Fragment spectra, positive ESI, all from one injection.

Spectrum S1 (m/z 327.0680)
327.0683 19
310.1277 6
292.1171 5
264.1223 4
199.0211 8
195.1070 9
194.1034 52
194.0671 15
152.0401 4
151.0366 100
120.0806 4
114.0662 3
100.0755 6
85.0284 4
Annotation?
C12H16NaO9+; most likely C12H16O9 as [M+Na]+. No structure assigned. Confidence 0.97. It comes off at 0.5 min.
Chance of each structure for C12H16O9 [M+Na]+: CC1=C(OC2OC(C(=O)O)C(O)C(O)C2O)C(=O)C(C)O1 (in silico) (0.11) | not listed (0.89)
Peak formulas, by exact mass: m/z 327.0683 C12H16NaO9+ (precursor) | m/z 199.0211 C6H8NaO6+ (C6H8O3 lost) | m/z 151.0366 C6H8NaO3+ (C6H8O6 lost) | m/z 85.0284 C4H5O2+

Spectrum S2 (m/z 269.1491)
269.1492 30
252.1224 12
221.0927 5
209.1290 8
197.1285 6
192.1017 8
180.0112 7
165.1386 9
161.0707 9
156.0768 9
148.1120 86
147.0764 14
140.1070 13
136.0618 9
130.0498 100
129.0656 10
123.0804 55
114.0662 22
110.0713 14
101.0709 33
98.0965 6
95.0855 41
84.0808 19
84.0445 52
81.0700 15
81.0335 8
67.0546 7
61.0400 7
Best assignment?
C13H21N2O4+; most likely C13H20N2O4 as [M+H]+. No structure assigned. Confidence 0.71. It comes off at 0.6 min.
Peak formulas, by exact mass: m/z 269.1492 C13H21N2O4+ (precursor) | m/z 252.1224 C13H18NO4+ (NH3 lost) | m/z 221.0927 C11H13N2O3+ (C2H8O lost) | m/z 209.1290 C11H17N2O2+ (C2H4O2 lost) | m/z 197.1285 C10H17N2O2+ (C3H4O2 lost) | m/z 192.1017 C11H14NO2+ (C2H7NO2 lost) | m/z 165.1386 C10H17N2+ (C3H4O4 lost) | m/z 148.1120 C10H14N+ (C3H7NO4 lost) | m/z 147.0764 C5H11N2O3+ (C8H10O lost) | m/z 140.1070 C8H14NO+ (C5H7NO3 lost) | m/z 130.0498 C5H8NO3+ (C8H13NO lost) | m/z 129.0656 C5H9N2O2+ (C8H12O2 lost) | m/z 123.0804 C8H11O+ (C5H10N2O3 lost) | m/z 101.0709 C4H9N2O+ (C9H12O3 lost) | m/z 98.0965 C6H12N+ (C7H9NO4 lost) | m/z 95.0855 C7H11+ (C6H10N2O4 lost) | m/z 84.0808 C5H10N+ (C8H11NO4 lost) | m/z 84.0445 C4H6NO+ (C9H15NO3 lost) | m/z 81.0700 C6H9+ (C7H12N2O4 lost) | m/z 81.0335 C5H5O+ (C8H16N2O3 lost) | m/z 67.0546 C5H7+

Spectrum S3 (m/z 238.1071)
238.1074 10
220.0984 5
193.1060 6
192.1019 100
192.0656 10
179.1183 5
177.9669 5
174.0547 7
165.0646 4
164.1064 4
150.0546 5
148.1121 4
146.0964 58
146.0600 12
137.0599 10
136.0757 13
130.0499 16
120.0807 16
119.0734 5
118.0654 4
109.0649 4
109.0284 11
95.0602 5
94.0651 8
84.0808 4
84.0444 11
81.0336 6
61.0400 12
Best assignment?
C12H16NO4+; most likely C12H15NO4 as [M+H]+. No structure assigned. Likely class: Carboxylic acids and derivatives. Confidence 0.96. It comes off at 0.6 min.
Peak formulas, by exact mass: m/z 238.1074 C12H16NO4+ (precursor) | m/z 192.1019 C11H14NO2+ (CH2O2 lost) | m/z 192.0656 C10H10NO3+ (C2H6O lost) | m/z 174.0547 C10H8NO2+ (C2H8O2 lost) | m/z 150.0546 C8H8NO2+ (C4H8O2 lost) | m/z 148.1121 C10H14N+ (C2H2O4 lost) | m/z 146.0964 C10H12N+ (C2H4O4 lost) | m/z 146.0600 C9H8NO+ (C3H8O3 lost) | m/z 137.0599 C8H9O2+ (C4H7NO2 lost) | m/z 136.0757 C8H10NO+ (C4H6O3 lost) | m/z 130.0499 C5H8NO3+ (C7H8O lost) | m/z 120.0807 C8H10N+ (C4H6O4 lost) | m/z 118.0654 C8H8N+ (C4H8O4 lost) | m/z 109.0649 C7H9O+ (C5H7NO3 lost) | m/z 109.0284 C6H5O2+ (C6H11NO2 lost) | m/z 94.0651 C6H8N+ (C6H8O4 lost) | m/z 84.0808 C5H10N+ (C7H6O4 lost) | m/z 84.0444 C4H6NO+ (C8H10O3 lost) | m/z 81.0336 C5H5O+ (C7H11NO3 lost)

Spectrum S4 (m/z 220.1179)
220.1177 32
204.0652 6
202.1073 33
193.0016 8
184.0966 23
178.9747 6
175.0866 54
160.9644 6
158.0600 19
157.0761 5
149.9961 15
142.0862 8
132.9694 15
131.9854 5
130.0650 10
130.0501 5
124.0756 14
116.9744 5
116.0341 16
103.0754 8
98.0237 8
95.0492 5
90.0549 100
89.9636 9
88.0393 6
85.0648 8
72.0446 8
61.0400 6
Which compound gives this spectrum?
[M+H]+ of C9H17NO5: pantothenic acid, CC(C)(CO)C(O)C(=O)NCCC(=O)O. Confidence 0.92. It comes off at 0.6 min.
Chance of each structure for C9H17NO5 [M+H]+: pantothenic acid, CC(C)(CO)C(O)C(=O)NCCC(=O)O (0.92) | not listed (0.08)
Peak formulas, by exact mass: m/z 220.1177 C9H18NO5+ (precursor) | m/z 202.1073 C9H16NO4+ (H2O lost) | m/z 184.0966 C9H14NO3+ (2 H2O lost) | m/z 142.0862 C7H12NO2+ (C2H6O3 lost) | m/z 130.0650 C9H8N+ (H10O5 lost) | m/z 130.0501 C5H8NO3+ (C4H10O2 lost) | m/z 124.0756 C7H10NO+ (C2H8O4 lost) | m/z 116.0341 C4H6NO3+ (*C(=O)NCCC(=O)O) | m/z 103.0754 C5H11O2+ (*C(O)C(C)(C)CO) | m/z 98.0237 C4H4NO2+ (C5H14O3 lost) | m/z 95.0492 C6H7O+ (C3H11NO4 lost) | m/z 90.0549 C3H8NO2+ (C6H10O3 lost) | m/z 88.0393 C3H6NO2+ (C6H12O3 lost) | m/z 85.0648 C5H9O+ (C4H9NO4 lost) | m/z 72.0446 C3H6NO+ (C6H12O4 lost)

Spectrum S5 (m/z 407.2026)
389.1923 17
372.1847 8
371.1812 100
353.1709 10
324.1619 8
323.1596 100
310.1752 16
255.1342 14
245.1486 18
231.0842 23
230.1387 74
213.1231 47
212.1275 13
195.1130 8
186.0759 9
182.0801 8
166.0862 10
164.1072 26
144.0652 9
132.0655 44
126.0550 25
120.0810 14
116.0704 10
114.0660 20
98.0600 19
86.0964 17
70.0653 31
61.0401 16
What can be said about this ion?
C17H31N2O9+; most likely C17H30N2O9 as [M+H]+. No structure assigned. Likely class: Carboxylic acids and derivatives. Confidence 0.92. It comes off at 0.5 min.
Peak formulas, by exact mass: m/z 389.1923 C17H29N2O8+ (H2O lost) | m/z 371.1812 C17H27N2O7+ (2 H2O lost) | m/z 353.1709 C17H25N2O6+ (3 H2O lost) | m/z 323.1596 C16H23N2O5+ (CH8O4 lost) | m/z 255.1342 C12H19N2O4+ (C5H12O5 lost) | m/z 245.1486 C11H21N2O4+ (C6H10O5 lost) | m/z 230.1387 C11H20NO4+ (C6H11NO5 lost) | m/z 213.1231 C10H17N2O3+ (C7H14O6 lost) | m/z 212.1275 C11H18NO3+ (C6H13NO6 lost) | m/z 195.1130 C10H15N2O2+ | m/z 186.0759 C8H12NO4+ | m/z 182.0801 C9H12NO3+ | m/z 166.0862 C9H12NO2+ | m/z 164.1072 C10H14NO+ | m/z 144.0652 C6H10NO3+ | m/z 132.0655 C5H10NO3+ | m/z 126.0550 C6H8NO2+ | m/z 120.0810 C8H10N+ | m/z 116.0704 C5H10NO2+ | m/z 98.0600 C5H8NO+ | m/z 86.0964 C5H12N+ | m/z 70.0653 C4H8N+

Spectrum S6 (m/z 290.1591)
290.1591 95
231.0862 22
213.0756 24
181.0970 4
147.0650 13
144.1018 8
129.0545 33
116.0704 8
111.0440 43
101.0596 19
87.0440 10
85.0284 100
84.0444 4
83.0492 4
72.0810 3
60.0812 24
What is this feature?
C13H23NO6, seen as [M+H]+: CAR 6:1;O2. It comes off at 0.5 min.
Peak formulas, by exact mass: m/z 290.1591 C13H24NO6+ (precursor) | m/z 231.0862 C10H15O6+ (C3H9N lost) | m/z 213.0756 C10H13O5+ (C3H11NO lost) | m/z 144.1018 C7H14NO2+ (C6H10O4 lost) | m/z 129.0545 C6H9O3+ (C7H15NO3 lost) | m/z 111.0440 C6H7O2+ (C7H17NO4 lost) | m/z 101.0596 C5H9O2+ (C8H15NO4 lost) | m/z 85.0284 C4H5O2+ | m/z 83.0492 C5H7O+ | m/z 60.0812 C3H10N+

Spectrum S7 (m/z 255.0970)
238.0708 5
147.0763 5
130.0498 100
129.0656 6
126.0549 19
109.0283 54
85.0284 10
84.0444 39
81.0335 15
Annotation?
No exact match. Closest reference: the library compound, CC=CC=CC(=O)NC(CCC(N)=O)C(=O)O ([M+H]+ 241.1183), shifted by +13.9793 (+O -H2). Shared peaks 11, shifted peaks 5. Formula C11H14N2O5, [M+H]+. Most simply CH2 oxidized to a carbonyl, position undetermined. Treat the relationship as a lead only. It comes off at 0.5 min.
Peak formulas, by exact mass: m/z 238.0708 C11H12NO5+ (NH3 lost) | m/z 147.0763 C5H11N2O3+ (C6H4O2 lost) | m/z 130.0498 C5H8NO3+ (C6H7NO2 lost) | m/z 129.0656 C5H9N2O2+ (C6H6O3 lost) | m/z 126.0549 C6H8NO2+ (C5H7NO3 lost) | m/z 109.0283 C6H5O2+ (C5H10N2O3 lost) | m/z 85.0284 C4H5O2+ (C7H10N2O3 lost) | m/z 84.0444 C4H6NO+ (C7H9NO4 lost) | m/z 81.0335 C5H5O+ (C6H10N2O4 lost)

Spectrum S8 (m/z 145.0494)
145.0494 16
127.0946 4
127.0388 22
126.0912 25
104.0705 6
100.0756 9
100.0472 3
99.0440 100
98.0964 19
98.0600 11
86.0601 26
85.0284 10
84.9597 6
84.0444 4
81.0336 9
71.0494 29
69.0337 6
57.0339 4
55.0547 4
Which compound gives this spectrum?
Ion formula C6H9O4+; adduct and structure open. Confidence 1.00. It comes off at 0.6 min.
Peak formulas, by exact mass: m/z 145.0494 C6H9O4+ (precursor) | m/z 127.0388 C6H7O3+ (H2O lost) | m/z 99.0440 C5H7O2+ (CH2O2 lost) | m/z 85.0284 C4H5O2+ (C2H4O2 lost) | m/z 81.0336 C5H5O+ (CH2O2 + H2O lost) | m/z 71.0494 C4H7O+ (C2H2O3 lost) | m/z 69.0337 C4H5O+ (C2H4O3 lost) | m/z 57.0339 C3H5O+ (C3H4O3 lost)

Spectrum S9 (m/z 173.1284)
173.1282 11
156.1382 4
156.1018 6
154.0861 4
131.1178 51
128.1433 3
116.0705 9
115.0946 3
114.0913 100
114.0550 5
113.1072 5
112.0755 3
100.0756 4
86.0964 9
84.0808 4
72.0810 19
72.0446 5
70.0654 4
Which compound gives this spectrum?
C8H17N2O2+; most likely C8H16N2O2 as [M+H]+. No structure assigned. Likely class: Carboxylic acids and derivatives. Confidence 0.96. It comes off at 0.5 min.
Chance of each structure for C8H16N2O2 [M+H]+: N-(4-acetamidobutyl)acetamide, CC(=O)NCCCCNC(C)=O (0.30) | N-(5-formamidopentyl)acetamide, CC(=O)NCCCCCNC=O (in silico) (0.03) | not listed (0.67)
Peak formulas, by exact mass: m/z 173.1282 C8H17N2O2+ (precursor) | m/z 156.1018 C8H14NO2+ (NH3 lost) | m/z 131.1178 C6H15N2O+ (C2H2O lost) | m/z 116.0705 C5H10NO2+ (C3H7N lost) | m/z 114.0913 C6H12NO+ (C2H5NO lost) | m/z 114.0550 C5H8NO2+ (C3H9N lost) | m/z 113.1072 C6H13N2+ (C2H4O2 lost) | m/z 86.0964 C5H12N+ (C3H5NO2 lost) | m/z 72.0810 C4H10N+ (C4H7NO2 lost) | m/z 72.0446 C3H6NO+ (C5H11NO lost) | m/z 70.0654 C4H8N+ (C4H9NO2 lost)

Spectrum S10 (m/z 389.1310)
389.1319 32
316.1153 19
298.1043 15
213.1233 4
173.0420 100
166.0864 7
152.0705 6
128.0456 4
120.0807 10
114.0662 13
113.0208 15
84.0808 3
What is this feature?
C17H22N2NaO7+; most likely C17H22N2O7 as [M+Na]+. No structure assigned. Confidence 0.94. It comes off at 0.5 min.
Chance of each structure for C17H22N2O7 [M+Na]+: O=C(O)C1Cc2c([nH]c3ccccc23)C(C(O)C(O)C(O)C(O)CO)N1 (0.49) | Tryptophan 2-C-mannoside, NC(Cc1c(C2OC(CO)C(O)C(O)C2O)[nH]c2ccccc12)C(=O)O (0.15) | CCC(O)C(O)(O)C(O)(O)C1NC(C(=O)O)Cc2c1[nH]c1ccccc21 (0.04) | not listed (0.32)
Peak formulas, by exact mass: m/z 389.1319 C17H22N2NaO7+ (precursor) | m/z 316.1153 C15H19NNaO5+ (C2H3NO2 lost) | m/z 298.1043 C15H17NNaO4+ (C2H5NO3 lost) | m/z 173.0420 C5H10NaO5+ | m/z 166.0864 C9H12NO2+ | m/z 152.0705 C8H10NO2+ | m/z 120.0807 C8H10N+ | m/z 113.0208 C3H6NaO3+

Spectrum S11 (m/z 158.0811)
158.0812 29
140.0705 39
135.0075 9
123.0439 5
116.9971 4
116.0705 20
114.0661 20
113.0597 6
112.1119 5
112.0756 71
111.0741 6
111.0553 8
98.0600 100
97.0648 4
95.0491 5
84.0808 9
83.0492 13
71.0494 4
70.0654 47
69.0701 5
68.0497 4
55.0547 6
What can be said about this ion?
Ion formula C7H12NO3+; adduct and structure open. Confidence 1.00. It comes off at 0.6 min.
Peak formulas, by exact mass: m/z 158.0812 C7H12NO3+ (precursor) | m/z 140.0705 C7H10NO2+ (H2O lost) | m/z 123.0439 C7H7O2+ (H2O + NH3 lost) | m/z 116.0705 C5H10NO2+ (C2H2O lost) | m/z 113.0597 C6H9O2+ (CH3NO lost) | m/z 112.0756 C6H10NO+ (CH2O2 lost) | m/z 98.0600 C5H8NO+ (C2H4O2 lost) | m/z 97.0648 C6H9O+ (CH3NO2 lost) | m/z 95.0491 C6H7O+ (CH5NO2 lost) | m/z 84.0808 C5H10N+ (C2H2O3 lost) | m/z 83.0492 C5H7O+ (C2H5NO2 lost) | m/z 71.0494 C4H7O+ (C3H5NO2 lost) | m/z 70.0654 C4H8N+ (C3H4O3 lost) | m/z 69.0701 C5H9+ (C2H3NO3 lost) | m/z 55.0547 C4H7+ (C3H5NO3 lost)

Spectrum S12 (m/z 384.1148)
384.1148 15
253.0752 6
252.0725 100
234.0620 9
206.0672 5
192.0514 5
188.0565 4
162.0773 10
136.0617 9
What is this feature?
Putatively S-N6-succinyladenosine (C14H17N5O8, [M+H]+): N(c1ncnc2c1ncn2C1OC(CO)C(O)C1O)C(CC(=O)O)C(=O)O. It comes off at 0.5 min.
Peak formulas, by exact mass: m/z 384.1148 C14H18N5O8+ (precursor) | m/z 252.0725 C9H10N5O4+ (*n1cnc2c(NC(CC(=O)O)C(=O)O)ncnc21) | m/z 234.0620 C9H8N5O3+ (C5H10O5 lost) | m/z 206.0672 C8H8N5O2+ (C6H10O6 lost) | m/z 192.0514 C7H6N5O2+ (C7H12O6 lost) | m/z 188.0565 C8H6N5O+ (C6H12O7 lost) | m/z 162.0773 C7H8N5+ | m/z 136.0617 C5H6N5+ protonated adenine

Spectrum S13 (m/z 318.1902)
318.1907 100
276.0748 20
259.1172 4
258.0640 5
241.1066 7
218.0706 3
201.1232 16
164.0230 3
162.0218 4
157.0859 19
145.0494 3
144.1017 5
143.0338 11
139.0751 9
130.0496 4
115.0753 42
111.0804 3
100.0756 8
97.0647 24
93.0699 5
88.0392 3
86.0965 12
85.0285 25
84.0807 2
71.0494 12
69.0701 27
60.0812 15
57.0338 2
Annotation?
Lipid: CAR 8:1;O2 (C15H27NO6, [M+H]+). Only the carbons, unsaturation and extra oxygens of the chain are known. It comes off at 0.5 min.
Peak formulas, by exact mass: m/z 318.1907 C15H28NO6+ (precursor) | m/z 259.1172 C12H19O6+ (C3H9N lost) | m/z 241.1066 C12H17O5+ (C3H11NO lost) | m/z 157.0859 C8H13O3+ (C7H15NO3 lost) | m/z 145.0494 C6H9O4+ (C9H19NO2 lost) | m/z 144.1017 C7H14NO2+ (C8H14O4 lost) | m/z 143.0338 C6H7O4+ (C9H21NO2 lost) | m/z 139.0751 C8H11O2+ (C7H17NO4 lost) | m/z 130.0496 C5H8NO3+ (C10H20O3 lost) | m/z 115.0753 C6H11O2+ | m/z 111.0804 C7H11O+ | m/z 100.0756 C5H10NO+ | m/z 97.0647 C6H9O+ | m/z 93.0699 C7H9+ | m/z 88.0392 C3H6NO2+ | m/z 86.0965 C5H12N+ | m/z 85.0285 C4H5O2+ | m/z 84.0807 C5H10N+ | m/z 71.0494 C4H7O+ | m/z 69.0701 C5H9+ | m/z 60.0812 C3H10N+ | m/z 57.0338 C3H5O+

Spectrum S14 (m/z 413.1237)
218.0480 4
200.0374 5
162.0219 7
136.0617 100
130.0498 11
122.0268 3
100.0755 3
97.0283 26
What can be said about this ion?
C15H21N6O6S+; most likely C15H20N6O6S as [M+H]+. No structure assigned. Confidence 0.99. It comes off at 0.5 min.
Chance of each structure for C15H20N6O6S [M+H]+: CC(=O)NC(CSCC1OC(n2cnc3c(N)ncnc32)C(O)C1O)C(=O)O (in silico) (0.22) | not listed (0.78)
Peak formulas, by exact mass: m/z 218.0480 C8H12NO4S+ (C7H9N5O2 lost) | m/z 200.0374 C8H10NO3S+ | m/z 162.0219 C5H8NO3S+ | m/z 136.0617 C5H6N5+ | m/z 130.0498 C5H8NO3+ | m/z 97.0283 C5H5O2+

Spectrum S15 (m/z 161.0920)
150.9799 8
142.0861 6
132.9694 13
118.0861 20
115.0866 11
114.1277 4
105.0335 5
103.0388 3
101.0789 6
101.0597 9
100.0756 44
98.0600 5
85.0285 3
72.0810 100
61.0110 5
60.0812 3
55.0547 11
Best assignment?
C6H13N2O3+; most likely C6H12N2O3 as [M+H]+. No structure assigned. Confidence 0.99. It comes off at 0.6 min.
Chance of each structure for C6H12N2O3 [M+H]+: N-carbamoyl-valine, CC(C)C(NC(N)=O)C(=O)O (0.35) | not listed (0.65)
Peak formulas, by exact mass: m/z 118.0861 C5H12NO2+ (HNCO lost) | m/z 115.0866 C5H11N2O+ (CH2O2 lost) | m/z 101.0597 C5H9O2+ (CH4N2O lost) | m/z 100.0756 C5H10NO+ (CH3NO2 lost) | m/z 98.0600 C5H8NO+ (CH5NO2 lost) | m/z 72.0810 C4H10N+ (C2H3NO3 lost) | m/z 55.0547 C4H7+ (C2H6N2O3 lost)

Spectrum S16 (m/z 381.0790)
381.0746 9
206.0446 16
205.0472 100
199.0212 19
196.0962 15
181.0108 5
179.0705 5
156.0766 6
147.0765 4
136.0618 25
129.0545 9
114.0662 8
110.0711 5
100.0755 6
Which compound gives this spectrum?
C15H18NaO10+; most likely C15H18O10 as [M+Na]+. No structure assigned. Confidence 0.98. It comes off at 0.6 min.
Peak formulas, by exact mass: m/z 381.0746 C15H18NaO10+ (precursor) | m/z 205.0472 C9H10NaO4+ (C6H8O6 lost) | m/z 199.0212 C6H8NaO6+ (C9H10O4 lost) | m/z 181.0108 C6H6NaO5+ | m/z 179.0705 C10H11O3+ | m/z 129.0545 C6H9O3+

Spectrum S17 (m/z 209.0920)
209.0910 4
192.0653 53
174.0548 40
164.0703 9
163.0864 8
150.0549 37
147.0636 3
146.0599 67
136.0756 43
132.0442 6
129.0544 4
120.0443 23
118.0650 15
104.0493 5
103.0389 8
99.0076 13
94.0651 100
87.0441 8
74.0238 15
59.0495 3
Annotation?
Level 2: Kynurenine | C10H12N2O3 | [M+H]+ | Nc1ccccc1C(=O)CC(N)C(=O)O Regioisomers cannot be ruled out by MS2. It comes off at 0.5 min.
Peak formulas, by exact mass: m/z 209.0910 C10H13N2O3+ (precursor) | m/z 192.0653 C10H10NO3+ (NH3 lost) | m/z 174.0548 C10H8NO2+ (H2O + NH3 lost) | m/z 164.0703 C9H10NO2+ (CH3NO lost) | m/z 163.0864 C9H11N2O+ (CH2O2 lost) | m/z 150.0549 C8H8NO2+ (C2H5NO lost) | m/z 146.0599 C9H8NO+ (CH5NO2 lost) | m/z 136.0756 C8H10NO+ (*CC(=O)c1ccccc1N) | m/z 132.0442 C8H6NO+ (C2H7NO2 lost) | m/z 120.0443 C7H6NO+ (*C(=O)c1ccccc1N) | m/z 118.0650 C8H8N+ (C2H5NO3 lost) | m/z 104.0493 C7H6N+ (C3H7NO3 lost) | m/z 99.0076 C4H3O3+ (C6H10N2 lost) | m/z 94.0651 C6H8N+ (*c1ccccc1N) | m/z 74.0238 C2H4NO2+ (C8H9NO lost)

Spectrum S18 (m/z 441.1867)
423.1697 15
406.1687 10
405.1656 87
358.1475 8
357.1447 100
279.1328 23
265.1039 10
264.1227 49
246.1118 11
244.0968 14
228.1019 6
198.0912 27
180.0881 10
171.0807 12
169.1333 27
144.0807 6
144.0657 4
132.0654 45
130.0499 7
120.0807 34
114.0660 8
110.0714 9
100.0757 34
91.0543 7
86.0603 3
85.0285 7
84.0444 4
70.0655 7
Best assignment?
C20H29N2O9+; most likely C20H28N2O9 as [M+H]+. No structure assigned. Confidence 0.97. It comes off at 0.6 min.
Chance of each structure for C20H28N2O9 [M+H]+: O=C(CNC(Cc1ccccc1)C(=O)N1CC(O)CC1C(=O)O)C(O)C(O)C(O)CO (in silico) (0.19) | not listed (0.81)
Peak formulas, by exact mass: m/z 405.1656 C20H25N2O7+ (2 H2O lost) | m/z 357.1447 C19H21N2O5+ (CH8O4 lost) | m/z 279.1328 C14H19N2O4+ (C6H10O5 lost) | m/z 265.1039 C9H17N2O7+ (C11H12O2 lost) | m/z 264.1227 C14H18NO4+ (C6H11NO5 lost) | m/z 246.1118 C14H16NO3+ (C6H13NO6 lost) | m/z 244.0968 C14H14NO3+ (C6H15NO6 lost) | m/z 228.1019 C14H14NO2+ | m/z 198.0912 C13H12NO+ | m/z 171.0807 C12H11O+ | m/z 169.1333 C9H17N2O+ | m/z 144.0807 C10H10N+ | m/z 132.0654 C5H10NO3+ | m/z 130.0499 C5H8NO3+ | m/z 120.0807 C8H10N+ | m/z 100.0757 C5H10NO+ | m/z 91.0543 C7H7+ | m/z 85.0285 C4H5O2+ | m/z 70.0655 C4H8N+

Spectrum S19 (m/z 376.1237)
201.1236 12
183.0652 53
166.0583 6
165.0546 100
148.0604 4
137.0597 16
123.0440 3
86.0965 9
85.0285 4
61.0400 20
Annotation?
C15H22NO10+; most likely C15H18O10 as [M+NH4]+. No structure assigned. Confidence 0.96. It comes off at 0.6 min.
Chance of each structure for C15H18O10 [M+NH4]+: O=C(O)CCc1cc(O)cc(OC2OC(C(=O)O)C(O)C(O)C2O)c1 (0.08) | O=C(CCc1cc(O)cc(O)c1)OC1OC(C(=O)O)C(O)C(O)C1O (in silico) (0.03) | not listed (0.89)
Peak formulas, by exact mass: m/z 183.0652 C9H11O4+ (C6H11NO6 lost) | m/z 165.0546 C9H9O3+ | m/z 137.0597 C8H9O2+

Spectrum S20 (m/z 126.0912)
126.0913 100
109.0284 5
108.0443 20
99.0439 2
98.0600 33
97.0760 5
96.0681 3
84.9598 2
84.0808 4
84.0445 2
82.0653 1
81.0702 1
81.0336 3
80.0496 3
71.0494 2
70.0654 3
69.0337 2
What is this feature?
Ion formula C7H12NO+; adduct and structure open. May be an in-source fragment. Confidence 0.99. It comes off at 0.6 min.
Peak formulas, by exact mass: m/z 126.0913 C7H12NO+ (precursor) | m/z 98.0600 C5H8NO+ (C2H4 lost) | m/z 84.0808 C5H10N+ (C2H2O lost) | m/z 84.0445 C4H6NO+ (C3H6 lost) | m/z 82.0653 C5H8N+ (C2H4O lost) | m/z 81.0702 C6H9+ (CH3NO lost) | m/z 81.0336 C5H5O+ (C2H7N lost) | m/z 80.0496 C5H6N+ (C2H6O lost) | m/z 71.0494 C4H7O+ (C3H5N lost) | m/z 70.0654 C4H8N+ (C3H4O lost) | m/z 69.0337 C4H5O+ (C3H7N lost)

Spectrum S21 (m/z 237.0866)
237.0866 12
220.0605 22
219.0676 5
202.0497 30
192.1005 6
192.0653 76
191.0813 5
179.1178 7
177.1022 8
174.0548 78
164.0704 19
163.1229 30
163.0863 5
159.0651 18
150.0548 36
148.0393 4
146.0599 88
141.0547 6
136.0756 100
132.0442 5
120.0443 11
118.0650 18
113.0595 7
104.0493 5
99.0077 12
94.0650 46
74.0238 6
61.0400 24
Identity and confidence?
Neutral formula C11H12N2O4 ([M+H]+); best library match Formylkynurenine, SMILES NC(CC(=O)c1ccccc1NC=O)C(=O)O. It comes off at 0.5 min.
Peak formulas, by exact mass: m/z 237.0866 C11H13N2O4+ (precursor) | m/z 220.0605 C11H10NO4+ (NH3 lost) | m/z 202.0497 C11H8NO3+ (H2O + NH3 lost) | m/z 192.0653 C10H10NO3+ (CH3NO lost) | m/z 191.0813 C10H11N2O2+ (CH2O2 lost) | m/z 174.0548 C10H8NO2+ (CH5NO2 lost) | m/z 164.0704 C9H10NO2+ (*CC(=O)c1ccccc1NC=O) | m/z 163.0863 C9H11N2O+ (C2H2O3 lost) | m/z 150.0548 C8H8NO2+ (*C(=O)c1ccccc1NC=O) | m/z 148.0393 C8H6NO2+ (*C(=O)c1ccccc1NC=O) | m/z 146.0599 C9H8NO+ (C2H5NO3 lost) | m/z 136.0756 C8H10NO+ (C3H3NO3 lost) | m/z 132.0442 C8H6NO+ (C3H7NO3 lost) | m/z 120.0443 C7H6NO+ (*c1ccccc1NC=O) | m/z 118.0650 C8H8N+ (C3H5NO4 lost) | m/z 104.0493 C7H6N+ (C4H7NO4 lost) | m/z 99.0077 C4H3O3+ (C7H10N2O lost) | m/z 94.0650 C6H8N+ (C5H5NO4 lost) | m/z 74.0238 C2H4NO2+ (C9H9NO2 lost)

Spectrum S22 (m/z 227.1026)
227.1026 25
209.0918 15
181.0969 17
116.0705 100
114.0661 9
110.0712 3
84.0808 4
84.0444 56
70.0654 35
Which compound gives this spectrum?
Level 2: PyroGlu-Pro | C10H14N2O4 | [M+H]+ | O=C1CCC(C(=O)N2CCCC2C(=O)O)N1 Stereochemistry is not determined. It comes off at 0.5 min.
Peak formulas, by exact mass: m/z 227.1026 C10H15N2O4+ (precursor) | m/z 209.0918 C10H13N2O3+ (H2O lost) | m/z 181.0969 C9H13N2O2+ (CH2O2 lost) | m/z 116.0705 C5H10NO2+ (C5H5NO2 lost) | m/z 84.0808 C5H10N+ (C5H5NO4 lost) | m/z 84.0444 C4H6NO+ (*C1CCC(=O)N1) | m/z 70.0654 C4H8N+ pyrrolinium (proline/pyrrolidine immonium)

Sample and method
Organism: Homo sapiens
Acquired on: Q Exactive
Study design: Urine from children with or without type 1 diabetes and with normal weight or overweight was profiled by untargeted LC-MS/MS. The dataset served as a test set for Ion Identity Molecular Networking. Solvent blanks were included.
Method: C18 RP-UHPLC, positive mode, Q Exactive
Material: urine
Study: IIN - Seed Urine Data
Tags: Urine, Diabetes, Human
